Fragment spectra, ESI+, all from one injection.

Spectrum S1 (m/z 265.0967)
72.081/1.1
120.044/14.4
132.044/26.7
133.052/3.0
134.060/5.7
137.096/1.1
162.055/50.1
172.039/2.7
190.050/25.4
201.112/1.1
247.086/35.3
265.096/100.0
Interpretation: Likely formula C16H12N2O2 ([M+H]+, ion C16H13N2O2+). RT = 533 s.
Ranked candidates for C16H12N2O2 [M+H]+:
  2-(3-oxo-1,2-dihydroindol-2-yl)-1,2-dihydroindol-3-one, O=C1c2ccccc2NC1C1Nc2ccccc2C1=O, p=0.11
  1-(3-oxo-1,2-dihydroindol-2-yl)-2H-indol-3-one, O=C1CN(C2Nc3ccccc3C2=O)c2ccccc21, p=0.03
  other, p=0.86
Peaks:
  120.044 C7H6NO+
  132.044 C8H6NO+
  134.060 C8H8NO+
  162.055 C9H8NO2+
  172.039 C10H6NO2+ (loss of C6H7N)
  247.086 C16H11N2O+ (loss of H2O)
  265.096 C16H13N2O2+ (precursor)

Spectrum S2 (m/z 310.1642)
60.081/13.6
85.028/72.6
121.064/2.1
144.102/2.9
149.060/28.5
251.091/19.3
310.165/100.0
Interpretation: The ion is C16H24NO5+. RT = 530 s.
Peaks:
  60.081 C3H10N+
  85.028 C4H5O2+
  149.060 C9H9O2+
  251.091 C13H15O5+ (loss of C3H9N)
  310.165 C16H24NO5+ (precursor)

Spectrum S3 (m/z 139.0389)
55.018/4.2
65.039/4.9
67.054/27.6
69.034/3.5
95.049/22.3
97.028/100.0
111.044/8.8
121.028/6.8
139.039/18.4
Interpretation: The ion is C7H7O3+. RT = 534 s.
Peaks:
  55.018 C3H3O+ (loss of C4H4O2)
  65.039 C5H5+ (loss of C2H2O3)
  67.054 C5H7+ (loss of C2O3)
  95.049 C6H7O+ (loss of CO2)
  97.028 C5H5O2+ (loss of C2H2O)
  111.044 C6H7O2+ (loss of CO)
  121.028 C7H5O2+ (loss of H2O)
  139.039 C7H7O3+ (precursor)

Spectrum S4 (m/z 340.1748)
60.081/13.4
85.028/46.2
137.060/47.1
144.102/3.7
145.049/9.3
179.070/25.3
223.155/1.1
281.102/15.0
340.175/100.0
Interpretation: The ion is C17H26NO6+. RT = 531 s.
Peaks:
  60.081 C3H10N+
  85.028 C4H5O2+
  137.060 C8H9O2+
  144.102 C7H14NO2+
  145.049 C6H9O4+
  179.070 C10H11O3+
  281.102 C14H17O6+ (loss of C3H9N)
  340.175 C17H26NO6+ (precursor)

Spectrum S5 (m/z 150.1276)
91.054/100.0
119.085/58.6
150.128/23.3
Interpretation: The ion is C10H16N+. RT = 532 s.
Peaks:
  91.054 C7H7+ (loss of C3H9N)
  119.085 C9H11+ (loss of CH5N)
  150.128 C10H16N+ (precursor)

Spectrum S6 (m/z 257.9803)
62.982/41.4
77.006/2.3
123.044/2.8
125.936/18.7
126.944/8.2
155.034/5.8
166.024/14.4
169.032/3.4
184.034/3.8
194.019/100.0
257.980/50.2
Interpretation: No annotation. RT = 534 s

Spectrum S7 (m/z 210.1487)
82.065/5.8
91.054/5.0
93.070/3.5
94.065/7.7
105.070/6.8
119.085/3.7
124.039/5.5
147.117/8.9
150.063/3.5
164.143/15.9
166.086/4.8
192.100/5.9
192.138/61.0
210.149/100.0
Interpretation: Likely formula C12H19NO2 ([M+H]+, ion C12H20NO2+). RT = 531 s.
Ranked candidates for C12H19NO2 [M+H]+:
  Crisugabalin, NCC1(CC(=O)O)C2CCC3CC2C1C3, p=0.06
  12-iminododeca-4,8-dienoic acid, N=CCCC=CCCC=CCCC(=O)O, p=0.04
  other, p=0.90
Peaks:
  82.065 C5H8N+
  91.054 C7H7+
  93.070 C7H9+
  94.065 C6H8N+
  105.070 C8H9+
  119.085 C9H11+ (loss of C3H9NO2)
  124.039 C6H6NO2+ (loss of C6H14)
  147.117 C11H15+ (loss of CH5NO2)
  164.143 C11H18N+ (loss of CH2O2)
  166.086 C9H12NO2+ (loss of C3H8)
  192.138 C12H18NO+ (loss of H2O)
  210.149 C12H20NO2+ (precursor)

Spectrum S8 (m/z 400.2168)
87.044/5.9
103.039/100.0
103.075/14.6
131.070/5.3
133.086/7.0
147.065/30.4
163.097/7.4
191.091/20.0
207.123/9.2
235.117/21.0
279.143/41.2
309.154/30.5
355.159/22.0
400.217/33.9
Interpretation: Likely formula C16H30O10 ([M+NH4]+, ion C16H34NO10+). RT = 532 s.
Ranked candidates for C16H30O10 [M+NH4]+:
  COC(=O)CCOCCOCCOCCOCCOCCOCC(=O)O, p=0.14
  CCOC(=O)COCCOCCOCCOCCOCCOCC(=O)O (in silico), p=0.11
  other, p=0.75
Peaks:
  87.044 C4H7O2+
  103.039 C4H7O3+
  103.075 C5H11O2+
  131.070 C6H11O3+
  133.086 C6H13O3+
  147.065 C6H11O4+
  163.097 C7H15O4+
  191.091 C8H15O5+
  207.123 C9H19O5+
  235.117 C10H19O6+
  279.143 C12H23O7+
  309.154 C13H25O8+ (loss of C3H9NO2)
  355.159 C14H27O10+ (loss of C2H7N)
  400.217 C16H34NO10+ (precursor)

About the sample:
Organism or sample type: Homo sapiens
Method: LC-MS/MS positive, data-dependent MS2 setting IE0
Material: urine
Treatment: smokers
Dataset: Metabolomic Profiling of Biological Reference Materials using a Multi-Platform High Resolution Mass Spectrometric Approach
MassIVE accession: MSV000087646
